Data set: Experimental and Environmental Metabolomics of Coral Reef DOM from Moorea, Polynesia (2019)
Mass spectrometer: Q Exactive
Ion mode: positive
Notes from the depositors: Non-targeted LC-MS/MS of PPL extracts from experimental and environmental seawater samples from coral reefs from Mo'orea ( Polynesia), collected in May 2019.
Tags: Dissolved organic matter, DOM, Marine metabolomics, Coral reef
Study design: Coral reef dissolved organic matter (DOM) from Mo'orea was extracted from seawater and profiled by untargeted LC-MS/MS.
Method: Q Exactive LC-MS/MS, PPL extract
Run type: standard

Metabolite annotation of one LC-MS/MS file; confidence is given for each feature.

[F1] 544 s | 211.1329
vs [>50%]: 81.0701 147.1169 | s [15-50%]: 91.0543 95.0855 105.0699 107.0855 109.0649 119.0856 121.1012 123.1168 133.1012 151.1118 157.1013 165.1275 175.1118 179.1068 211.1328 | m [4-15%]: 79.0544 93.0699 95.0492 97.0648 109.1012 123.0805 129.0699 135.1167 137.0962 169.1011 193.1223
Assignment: The ion is C12H19O3+. Confidence 1.00.
Peak formulas, by exact mass: 79.0544 C6H7+; 81.0701 C6H9+; 91.0543 C7H7+; 93.0699 C7H9+; 95.0492 C6H7O+; 95.0855 C7H11+; 97.0648 C6H9O+; 105.0699 C8H9+; 107.0855 C8H11+; 109.0649 C7H9O+; 109.1012 C8H13+; 119.0856 C9H11+; 121.1012 C9H13+; 123.0805 C8H11O+; 123.1168 C9H15+; 129.0699 C10H9+; 133.1012 C10H13+; 135.1167 C10H15+; 137.0962 C9H13O+; 147.1169 C11H15+; 151.1118 C10H15O+; 157.1013 C12H13+; 165.1275 C11H17O+; 175.1118 C12H15O+; 179.1068 C11H15O2+; 193.1223 C12H17O2+; 211.1328 precursor

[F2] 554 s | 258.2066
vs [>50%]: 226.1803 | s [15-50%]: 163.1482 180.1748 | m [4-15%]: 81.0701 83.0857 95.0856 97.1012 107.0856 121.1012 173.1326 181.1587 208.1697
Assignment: The ion is C14H28NO3+. Likely class: Fatty Acyls. Confidence 1.00.
Peak formulas, by exact mass: 81.0701 C6H9+; 83.0857 C6H11+; 95.0856 C7H11+; 97.1012 C7H13+; 107.0856 C8H11+; 121.1012 C9H13+; 163.1482 C12H19+; 173.1326 C13H17+; 180.1748 C12H22N+; 181.1587 C12H21O+; 208.1697 C13H22NO+; 226.1803 C13H24NO2+

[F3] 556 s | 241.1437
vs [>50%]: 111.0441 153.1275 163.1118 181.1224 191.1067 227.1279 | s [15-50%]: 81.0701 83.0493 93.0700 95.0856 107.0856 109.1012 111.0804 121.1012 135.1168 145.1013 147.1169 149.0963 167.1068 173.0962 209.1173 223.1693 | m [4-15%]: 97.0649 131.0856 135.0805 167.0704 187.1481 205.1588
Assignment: The ion is C13H21O4+. Confidence 0.99.
Peak formulas, by exact mass: 81.0701 C6H9+; 83.0493 C5H7O+; 93.0700 C7H9+; 95.0856 C7H11+; 97.0649 C6H9O+; 107.0856 C8H11+; 109.1012 C8H13+; 111.0441 C6H7O2+; 111.0804 C7H11O+; 121.1012 C9H13+; 131.0856 C10H11+; 135.0805 C9H11O+; 135.1168 C10H15+; 145.1013 C11H13+; 147.1169 C11H15+; 149.0963 C10H13O+; 153.1275 C10H17O+; 163.1118 C11H15O+; 167.0704 C9H11O3+; 167.1068 C10H15O2+; 173.0962 C12H13O+; 181.1224 C11H17O2+; 191.1067 C12H15O2+; 209.1173 C12H17O3+; 227.1279 C12H19O4+

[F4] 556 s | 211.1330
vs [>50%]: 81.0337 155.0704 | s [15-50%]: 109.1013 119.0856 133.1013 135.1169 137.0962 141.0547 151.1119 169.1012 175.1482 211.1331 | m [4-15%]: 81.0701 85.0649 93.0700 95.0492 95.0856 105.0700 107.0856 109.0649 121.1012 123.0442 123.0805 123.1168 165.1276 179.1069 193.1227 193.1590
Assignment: The ion is C12H19O3+. Confidence 1.00.
Peak formulas, by exact mass: 81.0337 C5H5O+; 81.0701 C6H9+; 85.0649 C5H9O+; 93.0700 C7H9+; 95.0492 C6H7O+; 95.0856 C7H11+; 105.0700 C8H9+; 107.0856 C8H11+; 109.0649 C7H9O+; 109.1013 C8H13+; 119.0856 C9H11+; 121.1012 C9H13+; 123.0442 C7H7O2+; 123.0805 C8H11O+; 123.1168 C9H15+; 133.1013 C10H13+; 135.1169 C10H15+; 137.0962 C9H13O+; 141.0547 C7H9O3+; 151.1119 C10H15O+; 155.0704 C8H11O3+; 165.1276 C11H17O+; 179.1069 C11H15O2+; 193.1227 C12H17O2+; 211.1331 precursor

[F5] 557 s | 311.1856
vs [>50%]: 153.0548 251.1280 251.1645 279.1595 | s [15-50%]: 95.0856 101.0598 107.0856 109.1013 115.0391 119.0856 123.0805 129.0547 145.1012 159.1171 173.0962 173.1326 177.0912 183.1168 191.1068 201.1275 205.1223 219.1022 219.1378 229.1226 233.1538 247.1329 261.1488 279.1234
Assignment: The ion is C17H27O5+. Confidence 1.00.
Peak formulas, by exact mass: 95.0856 C7H11+; 101.0598 C5H9O2+; 107.0856 C8H11+; 109.1013 C8H13+; 115.0391 C5H7O3+; 119.0856 C9H11+; 123.0805 C8H11O+; 129.0547 C6H9O3+; 145.1012 C11H13+; 153.0548 C8H9O3+; 159.1171 C12H15+; 173.1326 C13H17+; 177.0912 C11H13O2+; 183.1168 C14H15+; 191.1068 C12H15O2+; 201.1275 C14H17O+; 205.1223 C13H17O2+; 219.1378 C14H19O2+; 229.1226 C15H17O2+; 233.1538 C15H21O2+; 247.1329 C15H19O3+; 251.1280 C14H19O4+; 251.1645 C15H23O3+; 261.1488 C16H21O3+; 279.1595 C16H23O4+

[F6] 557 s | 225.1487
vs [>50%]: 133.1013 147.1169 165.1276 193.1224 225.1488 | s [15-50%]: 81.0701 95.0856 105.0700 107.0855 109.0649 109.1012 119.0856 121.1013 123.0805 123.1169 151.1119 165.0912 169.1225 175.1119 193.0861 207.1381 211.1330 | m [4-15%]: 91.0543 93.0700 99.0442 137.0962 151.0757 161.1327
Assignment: C13H21O3+; most likely C13H20O3 as [M+H]+. No structure assigned. Confidence 0.97.
Peak formulas, by exact mass: 81.0701 C6H9+; 91.0543 C7H7+; 93.0700 C7H9+; 95.0856 C7H11+; 99.0442 C5H7O2+; 105.0700 C8H9+; 107.0855 C8H11+; 109.0649 C7H9O+; 109.1012 C8H13+; 119.0856 C9H11+; 121.1013 C9H13+; 123.0805 C8H11O+; 123.1169 C9H15+; 133.1013 C10H13+; 137.0962 C9H13O+; 147.1169 C11H15+; 151.0757 C9H11O2+; 151.1119 C10H15O+; 161.1327 C12H17+; 165.0912 C10H13O2+; 165.1276 C11H17O+; 169.1225 C10H17O2+; 175.1119 C12H15O+; 193.1224 C12H17O2+; 207.1381 C13H19O2+; 211.1330 C12H19O3+; 225.1488 precursor

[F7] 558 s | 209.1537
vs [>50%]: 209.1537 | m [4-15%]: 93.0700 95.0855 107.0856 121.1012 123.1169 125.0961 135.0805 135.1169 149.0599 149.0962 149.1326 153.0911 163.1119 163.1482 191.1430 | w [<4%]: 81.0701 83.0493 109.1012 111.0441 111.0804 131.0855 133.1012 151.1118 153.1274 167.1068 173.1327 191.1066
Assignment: The ion is C13H21O2+. Confidence 1.00.
Peak formulas, by exact mass: 81.0701 C6H9+; 83.0493 C5H7O+; 93.0700 C7H9+; 95.0855 C7H11+; 107.0856 C8H11+; 109.1012 C8H13+; 111.0441 C6H7O2+; 111.0804 C7H11O+; 121.1012 C9H13+; 123.1169 C9H15+; 125.0961 C8H13O+; 131.0855 C10H11+; 133.1012 C10H13+; 135.0805 C9H11O+; 135.1169 C10H15+; 149.0962 C10H13O+; 149.1326 C11H17+; 151.1118 C10H15O+; 153.0911 C9H13O2+; 153.1274 C10H17O+; 163.1119 C11H15O+; 163.1482 C12H19+; 167.1068 C10H15O2+; 173.1327 C13H17+; 191.1430 C13H19O+; 209.1537 precursor

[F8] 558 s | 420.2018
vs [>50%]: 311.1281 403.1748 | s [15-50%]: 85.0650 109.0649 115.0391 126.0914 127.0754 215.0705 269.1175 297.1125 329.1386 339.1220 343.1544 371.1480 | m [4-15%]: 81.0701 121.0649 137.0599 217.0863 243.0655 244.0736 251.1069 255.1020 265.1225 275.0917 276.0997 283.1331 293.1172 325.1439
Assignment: C22H30NO7+; most likely C22H26O7 as [M+NH4]+. No structure assigned. Confidence 0.99.
Peak formulas, by exact mass: 81.0701 C6H9+; 85.0650 C5H9O+; 109.0649 C7H9O+; 115.0391 C5H7O3+; 121.0649 C8H9O+; 127.0754 C7H11O2+; 137.0599 C8H9O2+; 215.0705 C13H11O3+; 217.0863 C13H13O3+; 243.0655 C14H11O4+; 244.0736 C14H12O4+•; 255.1020 C16H15O3+; 269.1175 C17H17O3+; 275.0917 C15H15O5+; 283.1331 C18H19O3+; 293.1172 C19H17O3+; 311.1281 C19H19O4+; 325.1439 C20H21O4+; 329.1386 C19H21O5+; 339.1220 C20H19O5+; 343.1544 C20H23O5+; 403.1748 C22H27O7+

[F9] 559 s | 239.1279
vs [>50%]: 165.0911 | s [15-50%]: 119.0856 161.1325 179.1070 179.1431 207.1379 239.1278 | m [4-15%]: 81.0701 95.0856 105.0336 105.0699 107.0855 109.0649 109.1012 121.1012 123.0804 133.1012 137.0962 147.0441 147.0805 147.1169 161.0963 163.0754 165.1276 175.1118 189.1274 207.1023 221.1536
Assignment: C13H19O4+; most likely C13H18O4 as [M+H]+. No structure assigned. Confidence 0.83.
Peak formulas, by exact mass: 81.0701 C6H9+; 95.0856 C7H11+; 105.0336 C7H5O+; 105.0699 C8H9+; 107.0855 C8H11+; 109.0649 C7H9O+; 109.1012 C8H13+; 119.0856 C9H11+; 121.1012 C9H13+; 123.0804 C8H11O+; 133.1012 C10H13+; 137.0962 C9H13O+; 147.0805 C10H11O+; 147.1169 C11H15+; 161.0963 C11H13O+; 161.1325 C12H17+; 163.0754 C10H11O2+; 165.0911 C10H13O2+; 165.1276 C11H17O+; 175.1118 C12H15O+; 179.1070 C11H15O2+; 207.1023 C12H15O3+; 239.1278 precursor

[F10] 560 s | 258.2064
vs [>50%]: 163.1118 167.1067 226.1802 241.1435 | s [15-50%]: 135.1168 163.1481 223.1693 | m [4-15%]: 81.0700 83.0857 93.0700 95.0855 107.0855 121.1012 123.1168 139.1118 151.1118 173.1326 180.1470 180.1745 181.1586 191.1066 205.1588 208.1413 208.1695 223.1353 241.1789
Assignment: The ion is C14H28NO3+. Confidence 1.00.
Peak formulas, by exact mass: 81.0700 C6H9+; 83.0857 C6H11+; 93.0700 C7H9+; 95.0855 C7H11+; 107.0855 C8H11+; 121.1012 C9H13+; 123.1168 C9H15+; 135.1168 C10H15+; 139.1118 C9H15O+; 163.1118 C11H15O+; 163.1481 C12H19+; 173.1326 C13H17+; 180.1745 C12H22N+; 181.1586 C12H21O+; 205.1588 C14H21O+; 208.1695 C13H22NO+; 223.1693 C14H23O2+; 226.1802 C13H24NO2+

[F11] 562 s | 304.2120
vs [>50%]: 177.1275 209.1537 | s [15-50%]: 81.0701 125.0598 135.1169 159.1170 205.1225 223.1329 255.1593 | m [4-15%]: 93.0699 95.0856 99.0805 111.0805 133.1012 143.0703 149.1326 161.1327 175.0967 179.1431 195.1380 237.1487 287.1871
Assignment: The ion is C15H30NO5+. Confidence 1.00.
Peak formulas, by exact mass: 81.0701 C6H9+; 93.0699 C7H9+; 95.0856 C7H11+; 99.0805 C6H11O+; 111.0805 C7H11O+; 125.0598 C7H9O2+; 133.1012 C10H13+; 135.1169 C10H15+; 143.0703 C7H11O3+; 149.1326 C11H17+; 159.1170 C12H15+; 161.1327 C12H17+; 175.0967 C8H15O4+; 177.1275 C12H17O+; 179.1431 C12H19O+; 195.1380 C12H19O2+; 205.1225 C13H17O2+; 209.1537 C13H21O2+; 223.1329 C13H19O3+; 237.1487 C14H21O3+; 255.1593 C14H23O4+

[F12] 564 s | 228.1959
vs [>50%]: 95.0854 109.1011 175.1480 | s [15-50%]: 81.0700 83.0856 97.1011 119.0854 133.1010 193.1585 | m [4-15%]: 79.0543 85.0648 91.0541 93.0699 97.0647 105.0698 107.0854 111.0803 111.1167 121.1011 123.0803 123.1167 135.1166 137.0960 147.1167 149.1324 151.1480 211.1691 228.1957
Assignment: The ion is C13H26NO2+. Likely class: Fatty Acyls. Confidence 1.00.
Peak formulas, by exact mass: 79.0543 C6H7+; 81.0700 C6H9+; 83.0856 C6H11+; 85.0648 C5H9O+; 91.0541 C7H7+; 93.0699 C7H9+; 95.0854 C7H11+; 97.0647 C6H9O+; 97.1011 C7H13+; 105.0698 C8H9+; 107.0854 C8H11+; 109.1011 C8H13+; 111.0803 C7H11O+; 111.1167 C8H15+; 119.0854 C9H11+; 121.1011 C9H13+; 123.0803 C8H11O+; 123.1167 C9H15+; 133.1010 C10H13+; 135.1166 C10H15+; 147.1167 C11H15+; 149.1324 C11H17+; 151.1480 C11H19+; 175.1480 C13H19+; 193.1585 C13H21O+; 211.1691 C13H23O2+; 228.1957 precursor

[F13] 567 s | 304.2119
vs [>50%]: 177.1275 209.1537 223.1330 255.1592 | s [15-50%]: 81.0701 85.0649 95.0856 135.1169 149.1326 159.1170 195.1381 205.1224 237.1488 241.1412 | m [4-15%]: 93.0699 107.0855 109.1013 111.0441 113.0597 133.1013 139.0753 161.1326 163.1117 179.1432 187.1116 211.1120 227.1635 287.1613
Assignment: C15H30NO5+; most likely C15H26O5 as [M+NH4]+. No structure assigned. Confidence 0.97.
Peak formulas, by exact mass: 81.0701 C6H9+; 85.0649 C5H9O+; 93.0699 C7H9+; 95.0856 C7H11+; 107.0855 C8H11+; 109.1013 C8H13+; 111.0441 C6H7O2+; 113.0597 C6H9O2+; 133.1013 C10H13+; 135.1169 C10H15+; 139.0753 C8H11O2+; 149.1326 C11H17+; 159.1170 C12H15+; 161.1326 C12H17+; 163.1117 C11H15O+; 177.1275 C12H17O+; 179.1432 C12H19O+; 187.1116 C13H15O+; 195.1381 C12H19O2+; 205.1224 C13H17O2+; 209.1537 C13H21O2+; 223.1330 C13H19O3+; 227.1635 C13H23O3+; 237.1488 C14H21O3+; 255.1592 C14H23O4+

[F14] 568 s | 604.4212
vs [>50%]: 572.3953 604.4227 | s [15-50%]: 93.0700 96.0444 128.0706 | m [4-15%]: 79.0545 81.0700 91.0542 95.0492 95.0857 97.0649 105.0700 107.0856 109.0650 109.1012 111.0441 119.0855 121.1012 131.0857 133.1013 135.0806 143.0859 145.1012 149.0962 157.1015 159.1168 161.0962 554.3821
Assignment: The ion is C35H58NO7+. Confidence 0.99.
Peak formulas, by exact mass: 79.0545 C6H7+; 81.0700 C6H9+; 91.0542 C7H7+; 93.0700 C7H9+; 95.0492 C6H7O+; 95.0857 C7H11+; 96.0444 C5H6NO+; 97.0649 C6H9O+; 105.0700 C8H9+; 107.0856 C8H11+; 109.0650 C7H9O+; 109.1012 C8H13+; 111.0441 C6H7O2+; 119.0855 C9H11+; 121.1012 C9H13+; 128.0706 C6H10NO2+; 131.0857 C10H11+; 133.1013 C10H13+; 135.0806 C9H11O+; 143.0859 C11H11+; 145.1012 C11H13+; 149.0962 C10H13O+; 157.1015 C12H13+; 159.1168 C12H15+; 161.0962 C11H13O+; 572.3953 C34H54NO6+; 604.4227 precursor

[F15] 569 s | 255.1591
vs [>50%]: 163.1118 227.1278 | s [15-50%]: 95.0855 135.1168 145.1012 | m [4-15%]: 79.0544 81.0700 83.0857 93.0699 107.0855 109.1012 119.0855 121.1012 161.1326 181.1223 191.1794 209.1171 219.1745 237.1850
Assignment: C14H23O4+; most likely C14H22O4 as [M+H]+. No structure assigned. Confidence 0.98.
Peak formulas, by exact mass: 79.0544 C6H7+; 81.0700 C6H9+; 83.0857 C6H11+; 93.0699 C7H9+; 95.0855 C7H11+; 107.0855 C8H11+; 109.1012 C8H13+; 119.0855 C9H11+; 121.1012 C9H13+; 135.1168 C10H15+; 145.1012 C11H13+; 161.1326 C12H17+; 163.1118 C11H15O+; 181.1223 C11H17O2+; 209.1171 C12H17O3+; 227.1278 C12H19O4+

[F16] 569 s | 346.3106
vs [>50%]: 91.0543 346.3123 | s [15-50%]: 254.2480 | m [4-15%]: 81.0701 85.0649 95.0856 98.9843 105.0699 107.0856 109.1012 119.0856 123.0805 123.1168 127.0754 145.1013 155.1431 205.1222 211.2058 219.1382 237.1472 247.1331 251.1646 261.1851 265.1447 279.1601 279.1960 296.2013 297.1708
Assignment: The ion is C23H40NO+. Confidence 0.96.
Peak formulas, by exact mass: 81.0701 C6H9+; 85.0649 C5H9O+; 91.0543 C7H7+; 95.0856 C7H11+; 105.0699 C8H9+; 107.0856 C8H11+; 109.1012 C8H13+; 119.0856 C9H11+; 123.0805 C8H11O+; 123.1168 C9H15+; 145.1013 C11H13+; 155.1431 C10H19O+; 211.2058 C14H27O+; 254.2480 C16H32NO+; 346.3123 precursor

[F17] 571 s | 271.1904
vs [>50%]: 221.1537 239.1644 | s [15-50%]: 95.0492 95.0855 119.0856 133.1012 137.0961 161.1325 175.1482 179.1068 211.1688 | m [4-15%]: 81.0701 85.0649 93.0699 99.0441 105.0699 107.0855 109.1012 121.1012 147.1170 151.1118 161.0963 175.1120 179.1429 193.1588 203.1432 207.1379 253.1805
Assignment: C15H27O4+; most likely C15H26O4 as [M+H]+. No structure assigned. Confidence 0.97.
Peak formulas, by exact mass: 81.0701 C6H9+; 85.0649 C5H9O+; 93.0699 C7H9+; 95.0492 C6H7O+; 95.0855 C7H11+; 99.0441 C5H7O2+; 105.0699 C8H9+; 107.0855 C8H11+; 109.1012 C8H13+; 119.0856 C9H11+; 121.1012 C9H13+; 133.1012 C10H13+; 137.0961 C9H13O+; 147.1170 C11H15+; 151.1118 C10H15O+; 161.1325 C12H17+; 175.1120 C12H15O+; 175.1482 C13H19+; 179.1429 C12H19O+; 193.1588 C13H21O+; 203.1432 C14H19O+; 207.1379 C13H19O2+; 211.1688 C13H23O2+; 221.1537 C14H21O2+; 239.1644 C14H23O3+; 253.1805 C15H25O3+

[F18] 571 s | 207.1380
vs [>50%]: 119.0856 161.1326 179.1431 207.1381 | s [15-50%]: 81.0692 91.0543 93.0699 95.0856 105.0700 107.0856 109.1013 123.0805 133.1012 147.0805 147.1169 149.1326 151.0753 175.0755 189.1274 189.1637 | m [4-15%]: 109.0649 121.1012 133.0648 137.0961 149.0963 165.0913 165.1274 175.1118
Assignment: The ion is C13H19O2+. Confidence 1.00.
Peak formulas, by exact mass: 81.0692 C6H9+; 91.0543 C7H7+; 93.0699 C7H9+; 95.0856 C7H11+; 105.0700 C8H9+; 107.0856 C8H11+; 109.0649 C7H9O+; 109.1013 C8H13+; 119.0856 C9H11+; 121.1012 C9H13+; 123.0805 C8H11O+; 133.0648 C9H9O+; 133.1012 C10H13+; 137.0961 C9H13O+; 147.0805 C10H11O+; 147.1169 C11H15+; 149.0963 C10H13O+; 149.1326 C11H17+; 151.0753 C9H11O2+; 161.1326 C12H17+; 165.0913 C10H13O2+; 165.1274 C11H17O+; 175.1118 C12H15O+; 179.1431 C12H19O+; 189.1274 C13H17O+; 207.1381 precursor

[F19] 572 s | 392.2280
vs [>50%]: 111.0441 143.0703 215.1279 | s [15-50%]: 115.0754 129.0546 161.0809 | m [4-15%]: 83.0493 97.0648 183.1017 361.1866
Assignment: C18H34NO8+; most likely C18H30O8 as [M+NH4]+. No structure assigned. Confidence 0.99.
Peak formulas, by exact mass: 83.0493 C5H7O+; 97.0648 C6H9O+; 111.0441 C6H7O2+; 115.0754 C6H11O2+; 129.0546 C6H9O3+; 143.0703 C7H11O3+; 161.0809 C7H13O4+; 183.1017 C10H15O3+; 215.1279 C11H19O4+; 361.1866 C17H29O8+
Possible structures for C18H30O8 [M+NH4]+ (probability): COC(=O)CCCCC(=O)OCCCCOC(=O)CCCCC(=O)OC 0.27; not listed 0.73

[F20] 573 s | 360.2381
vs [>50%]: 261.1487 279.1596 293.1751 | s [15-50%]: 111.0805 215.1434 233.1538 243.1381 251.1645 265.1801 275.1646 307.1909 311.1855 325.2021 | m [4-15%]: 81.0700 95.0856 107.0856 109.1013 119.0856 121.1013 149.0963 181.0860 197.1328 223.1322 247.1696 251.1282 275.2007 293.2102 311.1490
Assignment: C18H34NO6+; most likely C18H30O6 as [M+NH4]+. No structure assigned. Confidence 1.00.
Peak formulas, by exact mass: 81.0700 C6H9+; 95.0856 C7H11+; 107.0856 C8H11+; 109.1013 C8H13+; 111.0805 C7H11O+; 119.0856 C9H11+; 121.1013 C9H13+; 149.0963 C10H13O+; 181.0860 C10H13O3+; 197.1328 C15H17+; 215.1434 C15H19O+; 233.1538 C15H21O2+; 243.1381 C16H19O2+; 247.1696 C16H23O2+; 251.1645 C15H23O3+; 261.1487 C16H21O3+; 265.1801 C16H25O3+; 275.1646 C17H23O3+; 279.1596 C16H23O4+; 293.1751 C17H25O4+; 307.1909 C18H27O4+; 311.1855 C17H27O5+; 325.2021 C18H29O5+

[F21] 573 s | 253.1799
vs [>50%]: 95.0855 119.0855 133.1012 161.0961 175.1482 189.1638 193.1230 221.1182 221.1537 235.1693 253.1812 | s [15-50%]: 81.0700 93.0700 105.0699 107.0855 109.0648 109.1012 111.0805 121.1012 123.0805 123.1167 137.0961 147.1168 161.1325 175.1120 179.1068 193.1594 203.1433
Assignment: The ion is C15H25O3+. Confidence 1.00.
Peak formulas, by exact mass: 81.0700 C6H9+; 93.0700 C7H9+; 95.0855 C7H11+; 105.0699 C8H9+; 107.0855 C8H11+; 109.0648 C7H9O+; 109.1012 C8H13+; 111.0805 C7H11O+; 119.0855 C9H11+; 121.1012 C9H13+; 123.0805 C8H11O+; 123.1167 C9H15+; 133.1012 C10H13+; 137.0961 C9H13O+; 147.1168 C11H15+; 161.1325 C12H17+; 175.1120 C12H15O+; 175.1482 C13H19+; 179.1068 C11H15O2+; 189.1638 C14H21+; 193.1230 C12H17O2+; 193.1594 C13H21O+; 203.1433 C14H19O+; 221.1537 C14H21O2+; 235.1693 C15H23O2+; 253.1812 precursor

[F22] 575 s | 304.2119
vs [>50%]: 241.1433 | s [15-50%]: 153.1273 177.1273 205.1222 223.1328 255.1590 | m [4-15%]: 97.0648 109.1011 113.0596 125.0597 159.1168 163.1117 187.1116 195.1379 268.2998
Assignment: The ion is C15H30NO5+. Confidence 1.00.
Peak formulas, by exact mass: 97.0648 C6H9O+; 109.1011 C8H13+; 113.0596 C6H9O2+; 125.0597 C7H9O2+; 153.1273 C10H17O+; 159.1168 C12H15+; 163.1117 C11H15O+; 177.1273 C12H17O+; 187.1116 C13H15O+; 195.1379 C12H19O2+; 205.1222 C13H17O2+; 223.1328 C13H19O3+; 241.1433 C13H21O4+; 255.1590 C14H23O4+
